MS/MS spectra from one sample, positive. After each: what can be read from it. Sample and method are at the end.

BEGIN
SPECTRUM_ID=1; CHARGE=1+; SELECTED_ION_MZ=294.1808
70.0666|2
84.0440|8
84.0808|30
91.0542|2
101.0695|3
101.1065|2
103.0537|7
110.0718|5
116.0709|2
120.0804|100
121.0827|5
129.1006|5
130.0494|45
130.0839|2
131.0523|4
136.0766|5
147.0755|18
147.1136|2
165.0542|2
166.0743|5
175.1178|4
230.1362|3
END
C15H24N3O3+; most likely C15H23N3O3 as [M+H]+. No structure assigned. Class: Carboxylic acids and derivatives. Observed at 26 s.
Chance of each structure for C15H23N3O3 [M+H]+: phenylalanyllysine, NCCCCC(NC(=O)C(N)Cc1ccccc1)C(=O)O: 0.39; Lysylphenylalanine, NCCCCC(N)C(=O)NC(Cc1ccccc1)C(=O)O: 0.25; NC(CCCCNC(=O)C(N)Cc1ccccc1)C(=O)O: 0.03; other: 0.33
Fragment ions: 147.0755 C5H11N2O3+; 130.0494 C5H8NO3+; 103.0537 C8H7+; 84.0808 C5H10N+; 84.0440 C4H6NO+

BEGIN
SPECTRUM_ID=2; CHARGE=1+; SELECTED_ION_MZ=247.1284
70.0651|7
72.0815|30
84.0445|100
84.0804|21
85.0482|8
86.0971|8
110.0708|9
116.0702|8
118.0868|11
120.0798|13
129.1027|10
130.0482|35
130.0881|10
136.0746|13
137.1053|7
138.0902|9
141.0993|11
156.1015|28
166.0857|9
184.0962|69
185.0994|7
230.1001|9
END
C10H19N2O5+; most likely C10H18N2O5 as [M+H]+. No structure assigned. Observed at 27 s.
Chance of each structure for C10H18N2O5 [M+H]+: gamma-glutamylvaline, CC(C)C(NC(=O)CCC(N)C(=O)O)C(=O)O: 0.45; 2-amino-5-[[(1S)-1-carboxybutyl]amino]-5-oxopentanoic acid, CCCC(NC(=O)CCC(N)C(=O)O)C(=O)O: 0.05; other: 0.50
Fragment ions: 230.1001 C10H16NO5+ (loss of NH3); 184.0962 C9H14NO3+ (loss of CH5NO2); 166.0857 C9H12NO2+ (loss of CH7NO3); 156.1015 C8H14NO2+ (loss of C2H5NO3); 141.0993 C7H13N2O+; 138.0902 C8H12NO+; 137.1053 C8H13N2+; 130.0482 C5H8NO3+; 118.0868 C5H12NO2+; 116.0702 C5H10NO2+; 86.0971 C5H12N+; 84.0804 C5H10N+; 84.0445 C4H6NO+; 72.0815 C4H10N+; 70.0651 C4H8N+

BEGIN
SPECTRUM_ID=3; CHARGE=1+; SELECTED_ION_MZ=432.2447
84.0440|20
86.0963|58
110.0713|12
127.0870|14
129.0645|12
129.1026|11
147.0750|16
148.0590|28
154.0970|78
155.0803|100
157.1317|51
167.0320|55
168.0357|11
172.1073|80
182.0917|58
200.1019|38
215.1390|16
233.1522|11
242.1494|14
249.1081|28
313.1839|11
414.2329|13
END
C18H34N5O7+; most likely C18H33N5O7 as [M+H]+. No structure assigned. Observed at 43 s.
Fragment ions: 414.2329 C18H32N5O6+ (loss of H2O); 313.1839 C14H25N4O4+; 249.1081 C9H17N2O6+; 233.1522 C15H21O2+; 200.1019 C8H14N3O3+; 182.0917 C8H12N3O2+; 172.1073 C7H14N3O2+; 157.1317 C8H17N2O+; 155.0803 C7H11N2O2+; 154.0970 C7H12N3O+; 147.0750 C5H11N2O3+; 129.0645 C5H9N2O2+; 127.0870 C6H11N2O+; 110.0713 C5H8N3+; 86.0963 C5H12N+; 84.0440 C4H6NO+

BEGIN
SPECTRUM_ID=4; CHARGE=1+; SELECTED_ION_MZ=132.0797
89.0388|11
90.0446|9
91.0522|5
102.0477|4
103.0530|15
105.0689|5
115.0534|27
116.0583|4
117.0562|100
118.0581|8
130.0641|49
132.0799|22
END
Ion formula C9H10N+; adduct and structure open. Possibly formed in the source. Observed at 53 s.
Fragment ions: 132.0799 C9H10N+ precursor; 115.0534 C9H7+ (loss of NH3); 105.0689 C8H9+ (loss of HCN); 103.0530 C8H7+ (loss of CH3N); 91.0522 C7H7+ (loss of C2H3N); 89.0388 C7H5+ (loss of C2H5N)

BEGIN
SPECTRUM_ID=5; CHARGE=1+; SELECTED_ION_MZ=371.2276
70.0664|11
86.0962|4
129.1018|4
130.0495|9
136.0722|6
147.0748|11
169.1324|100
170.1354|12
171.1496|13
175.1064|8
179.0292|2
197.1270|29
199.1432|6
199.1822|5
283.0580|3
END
C17H31N4O5+; most likely C17H30N4O5 as [M+H]+. No structure assigned. Observed at 59 s.
Chance of each structure for C17H30N4O5 [M+H]+: CC(C)C(NC(=O)C1CCCN1)C(=O)NC(C(=O)NCC(=O)O)C(C)C (in silico): 0.09; CC(C)C(NC(=O)CNC(=O)C(NC(=O)C1CCCN1)C(C)C)C(=O)O (in silico): 0.04; other: 0.87
Fragment ions: 199.1432 C10H19N2O2+; 197.1270 C10H17N2O2+; 175.1064 C7H15N2O3+; 171.1496 C9H19N2O+; 169.1324 C9H17N2O+; 147.0748 C5H11N2O3+; 130.0495 C5H8NO3+; 86.0962 C5H12N+; 70.0664 C4H8N+

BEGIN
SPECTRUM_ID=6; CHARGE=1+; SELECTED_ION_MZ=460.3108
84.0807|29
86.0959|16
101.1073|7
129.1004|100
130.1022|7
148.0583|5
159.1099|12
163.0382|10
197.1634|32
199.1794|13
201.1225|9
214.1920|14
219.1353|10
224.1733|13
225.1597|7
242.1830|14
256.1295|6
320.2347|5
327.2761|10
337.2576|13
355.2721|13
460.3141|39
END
C21H42N5O6+; most likely C21H41N5O6 as [M+H]+. No structure assigned. Class: Polypeptides. Observed at 71 s.
Fragment ions: 460.3141 C21H42N5O6+ precursor; 327.2761 C17H35N4O2+; 256.1295 C11H18N3O4+; 242.1830 C12H24N3O2+; 224.1733 C12H22N3O+; 219.1353 C14H19O2+; 201.1225 C9H17N2O3+; 199.1794 C11H23N2O+; 197.1634 C11H21N2O+; 163.0382 C9H7O3+; 148.0583 C5H10NO4+; 101.1073 C5H13N2+; 86.0959 C5H12N+; 84.0807 C5H10N+

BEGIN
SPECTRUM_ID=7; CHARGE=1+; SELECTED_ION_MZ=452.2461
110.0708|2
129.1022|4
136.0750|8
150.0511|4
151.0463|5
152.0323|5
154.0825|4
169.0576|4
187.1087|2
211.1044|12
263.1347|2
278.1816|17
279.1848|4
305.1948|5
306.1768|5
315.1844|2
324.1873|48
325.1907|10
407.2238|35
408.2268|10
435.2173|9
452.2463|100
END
C19H35N5NaO6+; most likely C19H35N5O6 as [M+Na]+. No structure assigned. Observed at 79 s.
Fragment ions: 452.2463 C19H35N5NaO6+ precursor; 435.2173 C19H32N4NaO6+ (loss of NH3); 407.2238 C18H32N4NaO5+ (loss of CH3NO); 315.1844 C13H28N2NaO5+; 110.0708 C5H8N3+

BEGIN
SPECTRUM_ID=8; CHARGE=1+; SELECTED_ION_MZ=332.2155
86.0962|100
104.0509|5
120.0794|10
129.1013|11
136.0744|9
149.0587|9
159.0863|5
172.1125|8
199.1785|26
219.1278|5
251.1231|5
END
C15H30N3O5+; most likely C15H29N3O5 as [M+H]+. No structure assigned. Observed at 84 s.
Fragment ions: 199.1785 C11H23N2O+; 172.1125 C12H14N+; 149.0587 C9H9O2+; 86.0962 C5H12N+

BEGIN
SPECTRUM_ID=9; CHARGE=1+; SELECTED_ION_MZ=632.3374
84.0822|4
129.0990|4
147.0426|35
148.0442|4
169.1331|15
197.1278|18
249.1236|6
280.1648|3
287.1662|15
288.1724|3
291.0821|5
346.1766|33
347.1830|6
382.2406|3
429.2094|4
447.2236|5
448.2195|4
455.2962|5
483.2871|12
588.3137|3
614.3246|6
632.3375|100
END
C27H50N7O8S+; most likely C27H49N7O8S as [M+H]+. No structure assigned. Observed at 94 s.
Fragment ions: 632.3375 C27H50N7O8S+ precursor; 614.3246 C27H48N7O7S+ (loss of H2O); 588.3137 C25H46N7O7S+ (loss of C2H4O); 197.1278 C10H17N2O2+; 169.1331 C9H17N2O+

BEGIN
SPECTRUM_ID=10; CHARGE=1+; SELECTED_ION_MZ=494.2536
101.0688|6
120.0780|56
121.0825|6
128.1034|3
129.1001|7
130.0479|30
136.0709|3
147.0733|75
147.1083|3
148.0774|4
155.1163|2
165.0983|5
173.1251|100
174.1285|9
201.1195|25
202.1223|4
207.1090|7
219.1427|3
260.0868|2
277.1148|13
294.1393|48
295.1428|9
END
C23H36N5O7+; most likely C23H35N5O7 as [M+H]+. No structure assigned. Observed at 144 s.
Chance of each structure for C23H35N5O7 [M+H]+: CCC(C)C(NC(=O)C(N)CO)C(=O)NC(Cc1ccccc1)C(=O)NC(CCC(N)=O)C(=O)O (in silico): 0.08; CC(C)CC(NC(=O)C(N)CO)C(=O)NC(Cc1ccccc1)C(=O)NC(CCC(N)=O)C(=O)O (in silico): 0.05; other: 0.87
Fragment ions: 130.0479 C5H8NO3+

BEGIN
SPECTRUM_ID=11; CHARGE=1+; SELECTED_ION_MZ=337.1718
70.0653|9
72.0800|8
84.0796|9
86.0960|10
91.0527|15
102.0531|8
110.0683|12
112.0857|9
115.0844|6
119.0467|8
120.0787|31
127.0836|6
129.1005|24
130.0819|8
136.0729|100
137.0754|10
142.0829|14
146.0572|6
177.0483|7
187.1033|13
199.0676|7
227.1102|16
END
C17H25N2O5+; most likely C17H24N2O5 as [M+H]+. No structure assigned. Observed at 147 s.
Fragment ions: 199.0676 C8H11N2O4+; 177.0483 C5H9N2O5+; 146.0572 C9H8NO+; 119.0467 C8H7O+; 115.0844 C5H11N2O+; 102.0531 C4H8NO2+; 91.0527 C7H7+; 86.0960 C5H12N+; 84.0796 C5H10N+; 72.0800 C4H10N+; 70.0653 C4H8N+

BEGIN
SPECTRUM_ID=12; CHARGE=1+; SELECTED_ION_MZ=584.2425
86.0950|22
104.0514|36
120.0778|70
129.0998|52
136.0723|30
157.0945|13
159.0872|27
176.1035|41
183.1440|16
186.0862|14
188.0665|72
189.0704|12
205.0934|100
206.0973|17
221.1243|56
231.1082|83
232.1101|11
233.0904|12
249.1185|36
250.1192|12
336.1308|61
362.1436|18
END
C29H38N5O6S+; most likely C29H37N5O6S as [M+H]+. No structure assigned. Observed at 230 s.
Chance of each structure for C29H37N5O6S [M+H]+: CSCCC(NC(=O)C(NC(=O)C(N)Cc1ccccc1)C(C)O)C(=O)NC(Cc1c[nH]c2ccccc12)C(=O)O (in silico): 0.20; other: 0.80
Fragment ions: 233.0904 C12H13N2O3+; 231.1082 C8H15N4O4+; 186.0862 C7H12N3O3+; 159.0872 C5H11N4O2+; 104.0514 C4H10NS+; 86.0950 C5H12N+

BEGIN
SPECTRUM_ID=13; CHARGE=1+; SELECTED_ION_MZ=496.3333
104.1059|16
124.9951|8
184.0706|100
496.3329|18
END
Ion formula C24H51NO7P+; adduct and structure open. Class: Glycerophospholipids. Observed at 391 s.
Fragment ions: 496.3329 C24H51NO7P+ precursor; 184.0706 C5H15NO4P+; 104.1059 C5H14NO+

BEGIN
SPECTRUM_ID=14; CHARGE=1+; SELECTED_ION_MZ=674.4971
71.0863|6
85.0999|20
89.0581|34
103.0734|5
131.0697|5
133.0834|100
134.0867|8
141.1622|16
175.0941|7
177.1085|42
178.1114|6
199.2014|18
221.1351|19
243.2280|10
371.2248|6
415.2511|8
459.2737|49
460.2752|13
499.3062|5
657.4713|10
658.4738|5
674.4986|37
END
C33H72NO12+; most likely C33H68O12 as [M+NH4]+. No structure assigned. Class: Organooxygen compounds. Observed at 415 s.
Chance of each structure for C33H68O12 [M+NH4]+: CCCCCCCCCCOCC(C)OCCOCCOCCOCCOCCOCCOCCOCCOCCOCCO (in silico): 0.14; other: 0.86
Fragment ions: 674.4986 C33H72NO12+ precursor; 657.4713 C33H69O12+ (loss of NH3); 459.2737 C20H43O11+; 415.2511 C18H39O10+; 371.2248 C16H35O9+; 243.2280 C15H31O2+; 221.1351 C10H21O5+; 175.0941 C8H15O4+; 141.1622 C10H21+; 133.0834 C6H13O3+; 131.0697 C6H11O3+; 103.0734 C5H11O2+; 89.0581 C4H9O2+; 85.0999 C6H13+; 71.0863 C5H11+

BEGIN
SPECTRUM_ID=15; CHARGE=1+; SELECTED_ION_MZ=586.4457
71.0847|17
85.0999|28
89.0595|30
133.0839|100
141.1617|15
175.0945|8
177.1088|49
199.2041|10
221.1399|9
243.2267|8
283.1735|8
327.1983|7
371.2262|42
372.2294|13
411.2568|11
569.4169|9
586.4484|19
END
C29H64NO10+; most likely C29H60O10 as [M+NH4]+. No structure assigned. Class: Organooxygen compounds. Observed at 416 s.
Chance of each structure for C29H60O10 [M+NH4]+: CCCCCCCCCCOCC(C)OCCOCCOCCOCCOCCOCCOCCOCCO (in silico): 0.12; other: 0.88
Fragment ions: 586.4484 C29H64NO10+ precursor; 569.4169 C29H61O10+ (loss of NH3); 371.2262 C16H35O9+; 327.1983 C14H31O8+; 283.1735 C12H27O7+; 199.2041 C13H27O+; 177.1088 C8H17O4+; 175.0945 C8H15O4+; 141.1617 C10H21+; 133.0839 C6H13O3+; 89.0595 C4H9O2+; 85.0999 C6H13+; 71.0847 C5H11+

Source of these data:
Source: Solanum tuberosum
Instrument: maXis
Preparation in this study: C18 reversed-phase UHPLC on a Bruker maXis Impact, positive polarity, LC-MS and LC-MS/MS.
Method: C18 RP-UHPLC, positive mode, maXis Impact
Data set: Food potato 2018
Tags: Food, potato
